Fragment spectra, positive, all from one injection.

MsmsSpectrum(spectrum=1, precursor_charge="1+", precursor=900.7411, masses=np.array([184.0733,900.7415]), heights=np.array([100,83]), annotation=["C5H15NO4P+","C52H103NO8P+ (precursor)"])
-> Lipid PC 44:1 (C52H102NO8P, [M+H]+); chains and positions are not fixed. Confidence 0.93. tR 10.2 min. Collision energy 21.

MsmsSpectrum(spectrum=2, precursor_charge="1+", precursor=663.4536, masses=np.array([439.2025,495.2656,551.3279,607.3903,663.4531]), heights=np.array([6,49,61,49,100]), annotation=["C26H32O4P+","C30H40O4P+ (C12H24 lost)","C34H48O4P+ (C8H16 lost)","C38H56O4P+ (C4H8 lost)","C42H64O4P+ (precursor)"])
-> Level 2: Tris(2,4-di-tert-butylphenyl)phosphate | C42H63O4P | [M+H]+ | CC(C)(C)c1ccc(OP(=O)(Oc2ccc(C(C)(C)C)cc2C(C)(C)C)Oc2ccc(C(C)(C)C)cc2C(C)(C)C)c(C(C)(C)C)c1 No standard was run, so an isomer is possible. Class: Organic acids and derivatives / Organic phosphoric acids and derivatives. tR 10.3 min. Collision energy 21.

MsmsSpectrum(spectrum=3, precursor_charge="1+", precursor=724.6813, masses=np.array([108.8557,134.9472,234.1308,313.2740,404.9794,451.4148,553.3308,665.4600,689.6445,724.6805]), heights=np.array([7,7,8,69,8,63,9,12,100,15]), annotation=["","","","C19H37O3+","","C29H55O3+","","","C45H85O4+ (H2O + NH3 lost)","C45H90NO5+ (precursor)"])
-> diacylglycerol; DG 16:0_26:1; C45H86O5; [M+NH4]+. tR 10.3 min. Collision energy 21.

MsmsSpectrum(spectrum=4, precursor_charge="1+", precursor=812.6546, masses=np.array([100.9202,114.8595,169.1815,184.0731,197.0808,207.9982,227.8153,277.7284,373.0226,452.6800,540.3280,627.5347,778.2296,789.0492]), heights=np.array([15,14,17,100,35,96,16,17,16,15,16,36,16,17]), annotation=["","","","C5H15NO4P+","C10H13O4+","","","","","","","","",""])
-> The ion is best explained as C47H91NO7P+. tR 10.5 min. Collision energy 21.

MsmsSpectrum(spectrum=5, precursor_charge="1+", precursor=202.1803, masses=np.array([112.1122,114.9426,142.1224,170.1539,184.1698,200.0627,202.1803]), heights=np.array([14,9,10,94,100,19,78]), annotation=["C7H14N+ (C4H10O2 lost)","","C8H16NO+ (C3H8O lost)","C10H20NO+ (CH4O lost)","C11H22NO+ (H2O lost)","","C11H24NO2+ (precursor)"])
-> Likely formula C11H23NO2 ([M+H]+, ion C11H24NO2+). Confidence 0.97. tR 10.6 min. Collision energy 21.
Structure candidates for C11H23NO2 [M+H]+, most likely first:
- 0.11 11-aminoundecanoicacid, NCCCCCCCCCCC(=O)O
- 0.89 not listed

MsmsSpectrum(spectrum=6, precursor_charge="1+", precursor=371.3156, masses=np.array([57.0699,71.0856,73.0468,83.9394,89.0347,91.9978,99.8603,111.0442,129.0545,147.0653,241.1794,259.1906,285.0103,332.3490,355.0706,371.3165]), heights=np.array([18,16,12,10,11,11,9,34,100,37,9,17,12,10,33,25]), annotation=["C4H9+","C5H11+","","","","","","C6H7O2+","C6H9O3+","C6H11O4+","C14H25O3+ (C8H18O lost)","C14H27O4+ (C8H16 lost)","","","","C22H43O4+ (precursor)"])
-> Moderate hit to Di(2-ethylhexyl) adipate, CCCCC(CC)COC(=O)CCCCC(=O)OCC(CC)CCCC; C22H42O4 as [M+H]+. The formula is firmer than the structure. Compound class: Lipids and lipid-like molecules / Fatty Acyls. tR 10.6 min. Collision energy 21.

MsmsSpectrum(spectrum=7, precursor_charge="1+", precursor=632.6339, masses=np.array([69.8957,132.0119,208.0354,264.2689,284.7447,357.8648,392.3877,486.4263,573.1501,612.5847,614.6221,632.6335]), heights=np.array([2,2,2,5,2,2,8,2,2,2,35,100]), annotation=["","","","C18H34N+","","","C26H50NO+","","","","C42H80NO+ (H2O lost)","C42H82NO2+ (precursor)"])
-> The ion is C42H82NO2+. Confidence 0.98. tR 10.6 min. Collision energy 21.

MsmsSpectrum(spectrum=8, precursor_charge="1+", precursor=928.7727, masses=np.array([184.0733,928.7725]), heights=np.array([97,100]), annotation=["C5H15NO4P+","C54H107NO8P+ (precursor)"])
-> Fragments are those of a phosphatidylcholine. Mass fits PC 46:1, C54H106NO8P, as [M+H]+. tR 10.8 min. Collision energy 21.

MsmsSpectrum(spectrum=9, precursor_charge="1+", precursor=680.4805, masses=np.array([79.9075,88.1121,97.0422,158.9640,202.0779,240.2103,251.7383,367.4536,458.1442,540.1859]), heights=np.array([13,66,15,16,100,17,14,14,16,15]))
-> The ion is C42H67NO4P+. Another ion of the same compound would help confirm this. Confidence 0.93. tR 10.8 min. Collision energy 21.

MsmsSpectrum(spectrum=10, precursor_charge="1+", precursor=766.6907, masses=np.array([102.1277,103.1309,104.1070,467.4108,493.4252,495.4408,521.4553,549.4874,766.6902]), heights=np.array([100,27,6,6,7,8,17,8,31]), annotation=["","","","","C31H57O4+","C31H59O4+","C33H61O4+","C35H65O4+","C47H92NO6+ (precursor)"])
-> The ion is C47H92NO6+. Likely class: Glycerolipids. Confidence 0.96. tR 10.9 min. Collision energy 21.

MsmsSpectrum(spectrum=11, precursor_charge="1+", precursor=788.6160, masses=np.array([184.0734,280.1675,493.5236,507.8570,603.5356,788.6129]), heights=np.array([100,7,7,7,10,85]), annotation=["C5H15NO4P+","C12H27NO4P+","","","C39H71O4+ (C5H16NO4P lost)","C44H87NO8P+ (precursor)"])
-> [M+H]+ of PC 36:1, C44H86NO8P (rule-based lipid annotation). Sum composition; the individual chains are not resolved. tR 11.0 min. Collision energy 21.

MsmsSpectrum(spectrum=12, precursor_charge="1+", precursor=226.2166, masses=np.array([86.0965,102.1276,108.1028,126.1276,141.9278,154.1587,184.1699,218.1811,226.2165]), heights=np.array([6,3,2,5,3,13,7,3,100]), annotation=["C5H12N+ (C9H16O lost)","C6H16N+ (C8H12O lost)","","C8H16N+ (C6H12O lost)","","C10H20N+ (C4H8O lost)","C11H22NO+ (C3H6 lost)","","C14H28NO+ (precursor)"])
-> The ion is C14H28NO+. Confidence 0.98. tR 11.0 min. Collision energy 21.

MsmsSpectrum(spectrum=13, precursor_charge="1+", precursor=214.2166, masses=np.array([84.1144,95.1264,140.0798,141.0004,154.1590,158.0271,180.1374,214.2166]), heights=np.array([1,1,2,2,32,5,2,100]), annotation=["","","","","C10H20N+ (C3H8O lost)","","","C13H28NO+ (precursor)"])
-> Likely formula C13H27NO ([M+H]+, ion C13H28NO+). Confidence 0.93. tR 11.0 min. Collision energy 21.

MsmsSpectrum(spectrum=14, precursor_charge="1+", precursor=786.6008, masses=np.array([95.9705,144.0159,184.0007,184.0733,278.1274,318.3816,414.9120,494.8392,701.3076,786.5959]), heights=np.array([8,7,8,100,8,8,9,12,8,66]), annotation=["","","C3H7NO6P+","C5H15NO4P+","","","","","","C44H85NO8P+ (precursor)"])
-> Fragments are those of a phosphatidylcholine. Mass fits PC 36:2, C44H84NO8P, as [M+H]+. tR 11.1 min. Collision energy 21.

MsmsSpectrum(spectrum=15, precursor_charge="1+", precursor=820.7396, masses=np.array([95.0855,97.1011,109.1006,219.9740,237.2213,413.2667,521.4556,547.4708,549.4869,575.5029,577.5176,603.5331,820.7382]), heights=np.array([4,3,3,3,4,3,46,18,61,21,6,8,100]), annotation=["C7H11+","C7H13+","C8H13+","","C16H29O+","","C33H61O4+","C35H63O4+","C35H65O4+","C37H67O4+","C37H69O4+","C39H71O4+","C51H98NO6+ (precursor)"])
-> triacylglycerol; TG 48:2; C51H94O6; [M+NH4]+. Sum composition; the individual chains are not resolved. tR 11.4 min. Collision energy 21.

MsmsSpectrum(spectrum=16, precursor_charge="1+", precursor=894.7531, masses=np.array([109.1013,111.0399,141.0964,210.0894,235.0714,283.2099,319.7030,460.7748,544.1205,549.4880,595.4707,621.4825,623.5004,894.7532]), heights=np.array([6,4,4,5,4,5,4,5,5,43,5,5,6,100]), annotation=["C8H13+","","","C11H14O4+•","","","","","","C35H65O4+","C39H63O4+","","","C57H100NO6+ (precursor)"])
-> Tentative composition C57H100NO6+. tR 11.5 min. Collision energy 21.

MsmsSpectrum(spectrum=17, precursor_charge="1+", precursor=870.7549, masses=np.array([95.0856,98.9048,163.1480,184.0733,255.7410,270.2896,453.6583,506.5147,523.4720,549.4881,573.4863,575.5067,597.4886,599.3348,599.5002,601.5181,625.5201,870.7565]), heights=np.array([5,5,4,8,5,6,5,5,10,18,5,4,7,5,9,6,9,100]), annotation=["C7H11+","","C12H19+","","","","","","C33H63O4+","C35H65O4+","C37H65O4+","","C39H65O4+","","","C39H69O4+","C41H69O4+","C55H100NO6+ (precursor)"])
-> Lipid: TG 52:5 (C55H96O6, [M+NH4]+). tR 11.5 min. Collision energy 21.

MsmsSpectrum(spectrum=18, precursor_charge="1+", precursor=782.7211, masses=np.array([96.9711,102.1278,143.0168,146.9819,184.0731,214.0787,361.3166,469.8729,471.9342,495.9951,509.4554,523.4712,537.4861,782.7202]), heights=np.array([13,39,13,13,27,16,16,15,15,15,49,36,43,100]), annotation=["","C6H16N+","","","C9H12O4+•","","","","","","C32H61O4+","C33H63O4+","C34H65O4+","C48H96NO6+ (precursor)"])
-> Precursor ion composition C48H96NO6+; no structure assigned. tR 11.5 min. Collision energy 21.

MsmsSpectrum(spectrum=19, precursor_charge="1+", precursor=846.7542, masses=np.array([121.1011,547.4722,549.4847,573.4880,575.5029,576.5058,601.5166,603.5336,661.6116,846.7542]), heights=np.array([4,50,7,7,82,3,4,7,8,100]), annotation=["C9H13+","C35H63O4+","","C37H65O4+","C37H67O4+","","","C39H71O4+","C43H81O4+ (C10H19NO2 lost)","C53H100NO6+ (precursor)"])
-> Level 3: TG 50:3 | C53H96O6 | [M+NH4]+. Sum composition; the individual chains are not resolved. tR 11.5 min. Collision energy 21.

MsmsSpectrum(spectrum=20, precursor_charge="1+", precursor=796.7383, masses=np.array([239.2366,523.4716,551.5029,796.7384]), heights=np.array([5,100,53,85]), annotation=["C16H31O+","C33H63O4+","C35H67O4+","C49H98NO6+ (precursor)"])
-> triacylglycerol; TG 46:0; C49H94O6; [M+NH4]+. tR 11.7 min. Collision energy 21.

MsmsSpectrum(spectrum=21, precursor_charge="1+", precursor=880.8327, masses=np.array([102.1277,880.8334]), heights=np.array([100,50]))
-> The ion is C55H110NO6+. Confidence 0.92. tR 11.7 min. Collision energy 21.

MsmsSpectrum(spectrum=22, precursor_charge="1+", precursor=714.6183, masses=np.array([161.1326,369.3515,714.6163]), heights=np.array([4,100,7]), annotation=["C12H17+","C27H45+","C49H80NO2+ (precursor)"])
-> Lipid: CE 22:6 (C49H76O2, [M+NH4]+). tR 11.7 min. Collision energy 21.

MsmsSpectrum(spectrum=23, precursor_charge="1+", precursor=822.7552, masses=np.array([95.0854,109.1012,239.2368,523.4718,549.4874,550.4926,551.5031,577.5188,822.7543]), heights=np.array([4,3,3,45,69,4,17,40,100]), annotation=["C7H11+","C8H13+","C16H31O+","C33H63O4+","C35H65O4+","","C35H67O4+","C37H69O4+","C51H100NO6+ (precursor)"])
-> Lipid: TG 48:1 (C51H96O6, [M+NH4]+). Only the total of carbons and double bonds is known. tR 11.7 min. Collision energy 21.

MsmsSpectrum(spectrum=24, precursor_charge="1+", precursor=369.3516, masses=np.array([81.0699,95.0855,109.1012,123.1167,135.1168,147.1168,149.1324,161.1325,175.1480,189.1638,203.1792,215.1797,233.2261,243.2103,257.2259,259.2421,287.2733,369.3514]), heights=np.array([1,2,2,1,4,5,2,4,2,2,1,2,2,2,1,2,1,100]), annotation=["C6H9+","C7H11+","C8H13+","C9H15+","C10H15+","C11H15+","C11H17+","C12H17+","C13H19+ (C14H26 lost)","C14H21+ (C13H24 lost)","C15H23+ (C12H22 lost)","C16H23+ (C11H22 lost)","C17H29+ (C10H16 lost)","C18H27+ (C9H18 lost)","C19H29+ (C8H16 lost)","C19H31+ (C8H14 lost)","C21H35+ (C6H10 lost)","C27H45+ (precursor)"])
-> The ion is C27H45+. Likely class: Steroids and steroid derivatives. Possibly formed in the source. Confidence 1.00. tR 11.7 min. Collision energy 21.

MsmsSpectrum(spectrum=25, precursor_charge="1+", precursor=827.7089, masses=np.array([523.4734,545.4540,549.4868,551.5023,571.4687,573.4832,577.5158,599.5009,827.7090]), heights=np.array([1,2,2,1,3,1,1,2,100]), annotation=["C33H63O4+","C33H62NaO4+","C35H65O4+","","C35H64NaO4+","","C35H70NaO4+","C37H68NaO4+","C51H96NaO6+ (precursor)"])
-> Likely formula C51H96O6 ([M+Na]+, ion C51H96NaO6+). Likely class: Glycerolipids. Confidence 0.98. tR 11.8 min. Collision energy 21.

MsmsSpectrum(spectrum=26, precursor_charge="1+", precursor=640.6025, masses=np.array([102.1278,264.0103,369.3515]), heights=np.array([23,9,100]), annotation=["","","C27H45+"])
-> The ion is C43H78NO2+. Likely class: Steroids and steroid derivatives. Confidence 0.90. tR 11.8 min. Collision energy 21.

MsmsSpectrum(spectrum=27, precursor_charge="1+", precursor=690.6182, masses=np.array([369.3516,369.3806,690.6223]), heights=np.array([100,6,7]), annotation=["C27H45+","","C47H80NO2+ (precursor)"])
-> Fragments are those of a cholesteryl ester. Mass fits CE 20:4, C47H76O2, as [M+NH4]+. Double-bond position and branching are not determined. tR 11.8 min. Collision energy 21.

MsmsSpectrum(spectrum=28, precursor_charge="1+", precursor=848.7699, masses=np.array([95.0854,265.2523,549.4871,575.5027,577.5184,603.5337,848.7695]), heights=np.array([4,4,74,39,39,16,100]), annotation=["C7H11+","C18H33O+","C35H65O4+","C37H67O4+","C37H69O4+","C39H71O4+","C53H102NO6+ (precursor)"])
-> Level 3: TG 50:2 | C53H98O6 | [M+NH4]+. Only the total of carbons and double bonds is known. tR 11.8 min. Collision energy 21.

MsmsSpectrum(spectrum=29, precursor_charge="1+", precursor=853.7256, masses=np.array([549.4863,571.4699,575.5041,577.5178,597.4846,599.5018,625.5139,853.7252]), heights=np.array([2,4,1,1,2,2,1,100]), annotation=["","C35H64NaO4+","C37H67O4+","","C37H66NaO4+","","","C53H98NaO6+ (precursor)"])
-> Likely formula C53H98O6 ([M+Na]+, ion C53H98NaO6+). Likely class: Glycerolipids. Confidence 0.94. tR 11.9 min. Collision energy 21.

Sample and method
Organism or sample type: Homo sapiens; human cytomegalovirus
MS platform: Thermo Orbitrap Exploris 240
Method: positive mode, reversed phase C18
Treatment: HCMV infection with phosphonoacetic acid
Dose: 100 ug/mL
Time: 72 hours post infection
Material: cultured primary fibroblast cells
Strain: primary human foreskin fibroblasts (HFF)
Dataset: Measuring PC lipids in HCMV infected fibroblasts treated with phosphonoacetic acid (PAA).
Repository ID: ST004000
